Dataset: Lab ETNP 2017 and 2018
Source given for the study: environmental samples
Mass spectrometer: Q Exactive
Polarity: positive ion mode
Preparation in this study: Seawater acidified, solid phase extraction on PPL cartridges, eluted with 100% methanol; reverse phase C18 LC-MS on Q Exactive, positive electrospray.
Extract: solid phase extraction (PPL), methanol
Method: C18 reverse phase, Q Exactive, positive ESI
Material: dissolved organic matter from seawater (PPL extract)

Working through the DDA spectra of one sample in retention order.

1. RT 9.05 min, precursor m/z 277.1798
179.1066;13 (C11H15O2+)
235.1694;100 (C15H23O2+)
277.1799;69 (C17H25O3+ (precursor))
Interpretation: Ion formula C17H25O3+; adduct and structure open. Confidence 0.99.

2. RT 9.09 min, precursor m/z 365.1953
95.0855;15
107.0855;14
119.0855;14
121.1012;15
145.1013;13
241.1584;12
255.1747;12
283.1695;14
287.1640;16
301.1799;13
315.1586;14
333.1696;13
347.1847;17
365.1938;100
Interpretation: Unknown.

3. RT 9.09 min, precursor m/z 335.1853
95.0856;27 (C7H11+)
107.0855;33 (C8H11+)
133.1010;28 (C10H13+)
145.1013;30
159.1170;30 (C12H15+)
173.0959;26 (C12H13O+)
173.1319;25 (C13H17+)
201.1273;28 (C14H17O+)
243.1387;28 (C16H19O2+)
257.1539;36 (C17H21O2+)
285.1496;25 (C18H21O3+)
317.1749;45 (C19H25O4+)
317.2112;28
335.1837;100 (C19H27O5+ (precursor))
Interpretation: Ion formula C19H27O5+; adduct and structure open. Confidence 1.00.

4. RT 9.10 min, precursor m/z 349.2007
107.0856;21 (C8H11+)
119.0857;22 (C9H11+)
121.1014;34 (C9H13+)
133.1015;23 (C10H13+)
145.1013;22
163.1119;27 (C11H15O+)
257.1538;21 (C17H21O2+)
271.1695;37 (C18H23O2+)
285.1846;27 (C19H25O2+)
299.1646;24 (C19H23O3+)
313.1795;20 (C20H25O3+)
317.1754;20 (C19H25O4+)
331.1911;42 (C20H27O4+)
349.2007;100 (C20H29O5+ (precursor))
Interpretation: Ion formula C20H29O5+; adduct and structure open. Confidence 1.00.

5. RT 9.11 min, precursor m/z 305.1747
109.0644;18 (C7H9O+)
121.1014;23 (C9H13+)
133.1010;20 (C10H13+)
145.1010;18
157.1015;20 (C12H13+)
159.1172;22 (C12H15+)
171.1166;18 (C13H15+)
179.0703;29 (C10H11O3+)
185.1323;21 (C14H17+)
199.1488;18 (C15H19+)
245.1544;20 (C16H21O2+)
259.1696;25 (C17H23O2+)
287.1641;45 (C18H23O3+)
305.1743;100 (C18H25O4+ (precursor))
Interpretation: Ion formula C18H25O4+; adduct and structure open. Confidence 1.00.

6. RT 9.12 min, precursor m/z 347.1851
105.0698;14 (C8H9+)
119.0855;17 (C9H11+)
145.1008;15
157.1013;17 (C12H13+)
159.1167;18 (C12H15+)
171.1166;16 (C13H15+)
183.1167;19 (C14H15+)
241.1583;13 (C17H21O+)
255.1747;22 (C18H23O+)
283.1697;27 (C19H23O2+)
287.1647;17 (C18H23O3+)
301.1799;24 (C19H25O3+)
329.1745;21 (C20H25O4+)
347.1844;100 (C20H27O5+ (precursor))
Interpretation: Ion formula C20H27O5+; adduct and structure open. Confidence 1.00.

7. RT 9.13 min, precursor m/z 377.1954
95.0856;17 (C7H11+)
107.0858;20 (C8H11+)
109.1014;17 (C8H13+)
119.0858;23 (C9H11+)
121.1009;17 (C9H13+)
123.0806;16 (C8H11O+)
133.1010;19 (C10H13+)
197.1323;17 (C15H17+)
225.1286;16
271.1690;16 (C18H23O2+)
299.1640;22 (C19H23O3+)
341.1750;17 (C21H25O4+)
359.1856;24 (C21H27O5+)
377.1942;100 (C21H29O6+ (precursor))
Interpretation: C21H29O6+; most likely C21H28O6 as [M+H]+. No structure assigned. Likely class: Prenol lipids. Confidence 0.82.

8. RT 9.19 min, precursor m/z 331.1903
133.1013;12 (C10H13+)
171.1171;22 (C13H15+)
183.1171;12 (C14H15+)
185.1328;12 (C14H17+)
211.1122;12 (C15H15O+)
211.1487;13 (C16H19+)
253.1581;14 (C18H21O+)
267.1753;15 (C19H23O+)
271.1692;23 (C18H23O2+)
285.1848;29 (C19H25O2+)
295.1685;13 (C20H23O2+)
313.1428;12
313.1801;37 (C20H25O3+)
331.1902;100 (C20H27O4+ (precursor))
Interpretation: Ion formula C20H27O4+; adduct and structure open. Confidence 1.00.

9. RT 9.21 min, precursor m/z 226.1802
81.0701;25 (C6H9+)
83.0857;23 (C6H11+)
84.9599;32
91.0543;68 (C7H7+)
93.0701;13 (C7H9+)
95.0856;23 (C7H11+)
97.1013;12 (C7H13+)
107.0858;20 (C8H11+)
121.1012;19 (C9H13+)
143.9971;12
162.0075;50
163.1483;36 (C12H19+)
180.1747;69 (C12H22N+)
226.1806;100 (C13H24NO2+ (precursor))
Interpretation: Ion formula C13H24NO2+; adduct and structure open. Confidence 1.00.
Ranked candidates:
- 13-amino-13-oxotridecanoic acid, NC(=O)CCCCCCCCCCCC(=O)O as [M+H-H2O]+ (in silico) (0.07)
- 12-cyanododecanoic acid, N#CCCCCCCCCCCCC(=O)O as [M+H]+ (0.04)
- other (0.89)

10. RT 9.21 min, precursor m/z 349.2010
93.0696;23 (C7H9+)
95.0858;27 (C7H11+)
107.0856;32 (C8H11+)
119.0857;33 (C9H11+)
121.1013;25 (C9H13+)
133.1015;31 (C10H13+)
145.1012;26
159.1167;26 (C12H15+)
271.1697;32 (C18H23O2+)
285.1851;25 (C19H25O2+)
289.1804;24 (C18H25O3+)
299.1652;24 (C19H23O3+)
331.1907;46 (C20H27O4+)
349.2005;100 (C20H29O5+ (precursor))
Interpretation: Ion formula C20H29O5+; adduct and structure open. Confidence 1.00.

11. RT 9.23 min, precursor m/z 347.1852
105.0700;19 (C8H9+)
107.0857;16 (C8H11+)
119.0855;15 (C9H11+)
157.1013;21 (C12H13+)
159.1170;16 (C12H15+)
171.1166;16 (C13H15+)
213.1276;21 (C15H17O+)
269.1540;27 (C18H21O2+)
283.1695;18 (C19H23O2+)
287.1642;22 (C18H23O3+)
301.1802;23 (C19H25O3+)
315.1581;19
329.1747;30 (C20H25O4+)
347.1840;100 (C20H27O5+ (precursor))
Interpretation: Ion formula C20H27O5+; adduct and structure open. Confidence 1.00.

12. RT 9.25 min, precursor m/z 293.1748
111.0442;9 (C6H7O2+)
145.1012;4
153.0548;18 (C8H9O3+)
163.0389;5 (C9H7O3+)
163.1118;5 (C11H15O+)
181.0497;32 (C9H9O4+)
181.1223;5 (C11H17O2+)
191.1068;24 (C12H15O2+)
195.1019;5 (C11H15O3+)
209.1174;77 (C12H17O3+)
219.1017;13 (C13H15O3+)
237.1124;100 (C13H17O4+)
265.1805;5 (C16H25O3+)
293.1745;9 (C17H25O4+ (precursor))
Interpretation: Ion formula C17H25O4+; adduct and structure open. Confidence 0.99.

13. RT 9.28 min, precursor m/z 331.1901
93.0700;14 (C7H9+)
95.0858;13 (C7H11+)
98.9843;17
105.0699;13 (C8H9+)
119.0857;13 (C9H11+)
171.1171;19 (C13H15+)
183.1171;14 (C14H15+)
253.1589;19 (C18H21O+)
257.1532;13 (C17H21O2+)
271.1692;19 (C18H23O2+)
285.1848;16 (C19H25O2+)
295.1714;14
313.1799;34 (C20H25O3+)
331.1902;100 (C20H27O4+ (precursor))
Interpretation: Ion formula C20H27O4+; adduct and structure open. Confidence 0.99.

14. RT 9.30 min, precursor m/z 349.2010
81.0701;34 (C6H9+)
95.0855;32 (C7H11+)
109.1014;32 (C8H13+)
119.0859;40 (C9H11+)
121.1012;33 (C9H13+)
133.1012;39 (C10H13+)
145.1013;33
159.1167;32 (C12H15+)
215.1796;36 (C16H23+)
257.1911;35 (C18H25O+)
285.1848;35 (C19H25O2+)
303.1959;40 (C19H27O3+)
331.1909;58 (C20H27O4+)
349.2003;100 (C20H29O5+ (precursor))
Interpretation: C20H29O5+; most likely C20H28O5 as [M+H]+. No structure assigned. Confidence 0.83.

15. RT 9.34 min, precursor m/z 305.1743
107.0857;5 (C8H11+)
121.1013;5 (C9H13+)
133.1012;6 (C10H13+)
145.1012;5
157.1011;7 (C12H13+)
171.1169;6 (C13H15+)
185.1328;8 (C14H17+)
199.1486;6
231.1387;9 (C15H19O2+)
245.1539;9 (C16H21O2+)
259.1695;7 (C17H23O2+)
287.1641;12 (C18H23O3+)
287.2003;5
305.1729;100 (C18H25O4+ (precursor))
Interpretation: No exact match. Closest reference: parthenolide, C=C1C(=O)OC2C1CCC(C)=CCCC1(C)OC21 ([M+H]+ 249.1485), shifted by +56.0262 (+C3H4O). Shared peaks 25, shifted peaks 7. So [M+H]+ of C18H24O4. The link is tentative.

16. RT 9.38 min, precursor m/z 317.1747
95.0856;14 (C7H11+)
119.0856;20 (C9H11+)
121.1014;16 (C9H13+)
145.1011;14
157.1014;14 (C12H13+)
171.1169;16 (C13H15+)
183.1169;15 (C14H15+)
197.1324;19 (C15H17+)
239.1438;15 (C17H19O+)
257.1541;18 (C17H21O2+)
271.1696;27 (C18H23O2+)
299.1640;30 (C19H23O3+)
299.2003;18
317.1739;100 (C19H25O4+ (precursor))
Interpretation: Ion formula C19H25O4+; adduct and structure open. Confidence 1.00.

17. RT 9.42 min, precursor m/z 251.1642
98.9842;37
107.0856;33 (C8H11+)
109.1012;29 (C8H13+)
131.0856;24 (C10H11+)
135.0805;54 (C9H11O+)
159.1169;39 (C12H15+)
163.1119;29 (C11H15O+)
173.1325;43 (C13H17+)
177.0910;24 (C11H13O2+)
191.1067;23 (C12H15O2+)
191.1431;77 (C13H19O+)
219.1379;69 (C14H19O2+)
233.1537;55 (C15H21O2+)
251.1641;100 (C15H23O3+ (precursor))
Interpretation: C15H23O3+; most likely C15H22O3 as [M+H]+. No structure assigned. Confidence 0.96.

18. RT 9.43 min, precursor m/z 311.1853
107.0857;4 (C8H11+)
111.0442;4 (C6H7O2+)
153.0548;8 (C8H9O3+)
181.0501;4 (C9H9O4+)
191.1068;6 (C12H15O2+)
209.1173;100 (C12H17O3+)
237.1117;67 (C13H17O4+)
255.1225;13 (C13H19O5+)
265.1802;4 (C16H25O3+)
293.1756;6 (C17H25O4+)
Interpretation: Tentative composition C17H27O5+. Confidence 0.83.

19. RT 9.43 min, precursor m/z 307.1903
95.0856;33 (C7H11+)
107.0856;30 (C8H11+)
119.0854;41 (C9H11+)
121.1011;29 (C9H13+)
159.1170;40 (C12H15+)
173.1323;33
187.1115;28 (C13H15O+)
201.1275;30 (C14H17O+)
205.1227;31 (C13H17O2+)
219.1375;31 (C14H19O2+)
261.1849;29 (C17H25O2+)
271.1694;34 (C18H23O2+)
289.1801;64 (C18H25O3+)
307.1893;100 (C18H27O4+ (precursor))
Interpretation: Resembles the [M+H]+ spectrum of parthenolide (C=C1C(=O)OC2C1CCC(C)=CCCC1(C)OC21, m/z 249.1485); the precursor differs by +C3H6O. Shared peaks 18, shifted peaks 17. Ion C18H27O4+, neutral C18H26O4. The link is tentative.

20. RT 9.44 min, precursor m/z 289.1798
119.0855;21 (C9H11+)
133.1011;21 (C10H13+)
145.1009;21
149.0602;21 (C9H9O2+)
159.1172;27 (C12H15+)
161.0962;22 (C11H13O+)
171.1166;35 (C13H15+)
173.0963;22 (C12H13O+)
187.1120;25 (C13H15O+)
229.1222;20 (C15H17O2+)
229.1587;45 (C16H21O+)
243.1741;21 (C17H23O+)
271.1694;60 (C18H23O2+)
289.1799;100 (C18H25O3+ (precursor))
Interpretation: Ion formula C18H25O3+; adduct and structure open. Confidence 1.00.

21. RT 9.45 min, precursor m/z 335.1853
95.0854;36 (C7H11+)
107.0856;47 (C8H11+)
109.1014;35 (C8H13+)
119.0857;39 (C9H11+)
121.1010;38 (C9H13+)
145.1013;33
159.1166;34 (C12H15+)
173.1323;34 (C13H17+)
229.1589;33 (C16H21O+)
243.1374;35 (C16H19O2+)
299.2012;35
317.1748;33 (C19H25O4+)
317.2114;45
335.1840;100 (C19H27O5+ (precursor))
Interpretation: Ion formula C19H27O5+; adduct and structure open. Confidence 1.00.

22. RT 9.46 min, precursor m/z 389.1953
81.0700;15 (C6H9+)
93.0699;9 (C7H9+)
95.0857;14 (C7H11+)
107.0856;9 (C8H11+)
109.1013;9 (C8H13+)
119.0859;12 (C9H11+)
121.1012;9 (C9H13+)
133.1006;12 (C10H13+)
157.1012;9 (C12H13+)
171.1172;10 (C13H15+)
310.3122;12
371.1844;10 (C22H27O5+)
371.2226;11
389.1939;100 (C22H29O6+ (precursor))
Interpretation: Ion formula C22H29O6+; adduct and structure open. Confidence 1.00.

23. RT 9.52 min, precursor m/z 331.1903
105.0699;16 (C8H9+)
107.0857;14 (C8H11+)
119.0856;14 (C9H11+)
133.1012;18 (C10H13+)
145.1012;16
171.1171;17 (C13H15+)
183.1171;17 (C14H15+)
229.1219;15 (C15H17O2+)
253.1591;14 (C18H21O+)
271.1699;24 (C18H23O2+)
285.1856;24 (C19H25O2+)
295.1706;13
313.1801;30 (C20H25O3+)
331.1897;100 (C20H27O4+ (precursor))
Interpretation: Ion formula C20H27O4+; adduct and structure open. Confidence 1.00.

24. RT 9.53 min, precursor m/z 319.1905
81.0700;27 (C6H9+)
107.0857;32 (C8H11+)
109.1012;28 (C8H13+)
119.0854;36 (C9H11+)
157.1017;27 (C12H13+)
171.1171;27 (C13H15+)
185.1324;32 (C14H17+)
199.1118;28 (C14H15O+)
221.1539;31
241.1593;26 (C17H21O+)
273.1855;42 (C18H25O2+)
301.1802;65 (C19H25O3+)
301.2167;29
319.1898;100 (C19H27O4+ (precursor))
Interpretation: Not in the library, but it fragments like 3,8,12,16-tetramethyl-7,18-dioxatricyclo[13.3.0.06,8]octadeca-2,11,15-trien-17-one (CC1=CCCC2(C)OC2CCC(C)=CC2OC(=O)C(C)=C2CC1) offset by +1.9793 = +O -CH2. 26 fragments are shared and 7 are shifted. Formula C19H26O4, [M+H]+. The formula is firmer than the structure.

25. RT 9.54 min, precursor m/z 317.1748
95.0856;16 (C7H11+)
105.0699;21 (C8H9+)
107.0856;17 (C8H11+)
119.0856;17 (C9H11+)
133.1012;18 (C10H13+)
157.1015;16 (C12H13+)
159.1169;13 (C12H15+)
171.1168;16 (C13H15+)
183.1169;13 (C14H15+)
197.1327;15 (C15H17+)
271.1697;25 (C18H23O2+)
299.1645;26 (C19H23O3+)
299.2008;18
317.1740;100 (C19H25O4+ (precursor))
Interpretation: Ion formula C19H25O4+; adduct and structure open. Confidence 1.00.

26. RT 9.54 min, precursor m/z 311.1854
81.0701;11 (C6H9+)
95.0856;13 (C7H11+)
109.0649;25 (C7H9O+)
135.0808;12 (C9H11O+)
149.0962;14 (C10H13O+)
193.1223;48 (C12H17O2+)
209.1172;100 (C12H17O3+)
219.1385;14 (C14H19O2+)
233.1530;11 (C15H21O2+)
237.1116;65 (C13H17O4+)
255.1236;11 (C13H19O5+)
261.1487;23 (C16H21O3+)
266.1833;20
293.1745;10 (C17H25O4+)
Interpretation: Tentative composition C17H27O5+. Confidence 0.89.

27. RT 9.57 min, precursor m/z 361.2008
95.0857;17 (C7H11+)
105.0700;17 (C8H9+)
107.0856;18 (C8H11+)
119.0856;17 (C9H11+)
121.1013;19 (C9H13+)
157.1012;15 (C12H13+)
159.1170;19 (C12H15+)
173.1326;14 (C13H17+)
223.1490;15 (C17H19+)
269.1542;16 (C18H21O2+)
283.1693;19 (C19H23O2+)
329.1750;15 (C20H25O4+)
343.1902;19 (C21H27O4+)
361.1997;100 (C21H29O5+ (precursor))
Interpretation: Ion formula C21H29O5+; adduct and structure open. Confidence 1.00.

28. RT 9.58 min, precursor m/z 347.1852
93.0700;16 (C7H9+)
95.0856;16 (C7H11+)
105.0701;22 (C8H9+)
107.0857;21 (C8H11+)
109.1014;21 (C8H13+)
119.0859;16 (C9H11+)
121.1016;16 (C9H13+)
145.1013;21
171.1173;19 (C13H15+)
227.1431;17 (C16H19O+)
301.1802;19 (C19H25O3+)
315.1960;19
329.1750;29 (C20H25O4+)
347.1839;100 (C20H27O5+ (precursor))
Interpretation: Ion formula C20H27O5+; adduct and structure open. Confidence 0.99.

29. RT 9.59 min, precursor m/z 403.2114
93.0699;9 (C7H9+)
95.0856;11 (C7H11+)
105.0700;11 (C8H9+)
107.0856;11 (C8H11+)
119.0854;10 (C9H11+)
121.1012;11 (C9H13+)
133.1012;11 (C10H13+)
147.0804;8 (C10H11O+)
149.0957;8 (C10H13O+)
157.1012;9 (C12H13+)
159.1167;11 (C12H15+)
385.2015;9 (C23H29O5+)
385.2368;10
403.2095;100 (C23H31O6+ (precursor))
Interpretation: Ion formula C23H31O6+; adduct and structure open. Confidence 1.00.

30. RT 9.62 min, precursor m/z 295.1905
83.0856;12 (C6H11+)
85.0285;87 (C4H5O2+)
101.0233;41 (C4H5O3+)
133.1011;13 (C10H13+)
139.1117;25 (C9H15O+)
161.0960;13 (C11H13O+)
165.0546;13 (C9H9O3+)
175.1117;38 (C12H15O+)
179.1066;9 (C11H15O2+)
193.1222;33 (C12H17O2+)
203.1065;15
221.1172;100 (C13H17O3+)
239.1278;21 (C13H19O4+)
295.1905;20 (C17H27O4+ (precursor))
Interpretation: C17H27O4+; most likely C17H26O4 as [M+H]+. No structure assigned. Confidence 0.87.

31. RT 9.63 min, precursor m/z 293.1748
95.0855;22 (C7H11+)
107.0856;23 (C8H11+)
109.1013;27 (C8H13+)
119.0855;26 (C9H11+)
133.1008;22 (C10H13+)
159.1166;24 (C12H15+)
173.1325;30 (C13H17+)
187.1483;23 (C14H19+)
215.1434;33 (C15H19O+)
233.1538;66 (C15H21O2+)
247.1690;24 (C16H23O2+)
261.1490;100 (C16H21O3+)
275.1646;33 (C17H23O3+)
293.1749;48 (C17H25O4+ (precursor))
Interpretation: Ion formula C17H25O4+; adduct and structure open. Confidence 1.00.

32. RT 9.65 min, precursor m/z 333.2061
95.0855;18 (C7H11+)
107.0857;23 (C8H11+)
109.1013;21 (C8H13+)
121.1013;19 (C9H13+)
133.1011;19 (C10H13+)
145.1012;18
159.1169;19 (C12H15+)
171.1165;19 (C13H15+)
185.1324;18 (C14H17+)
273.1495;18 (C17H21O3+)
287.2003;25 (C19H27O2+)
297.1854;25 (C20H25O2+)
315.1956;74 (C20H27O3+)
333.2047;100 (C20H29O4+ (precursor))
Interpretation: C20H29O4+; most likely C20H28O4 as [M+H]+. No structure assigned. Confidence 0.85.

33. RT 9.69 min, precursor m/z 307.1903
93.0701;40 (C7H9+)
95.0855;42 (C7H11+)
107.0854;42 (C8H11+)
119.0856;49 (C9H11+)
145.1012;41
147.1168;35 (C11H15+)
159.1168;35 (C12H15+)
189.1273;40 (C13H17O+)
247.1692;45 (C16H23O2+)
253.1589;37 (C18H21O+)
261.1857;41 (C17H25O2+)
271.1695;37 (C18H23O2+)
289.1800;96 (C18H25O3+)
307.1904;100 (C18H27O4+ (precursor))
Interpretation: Ion formula C18H27O4+; adduct and structure open. Confidence 0.99.
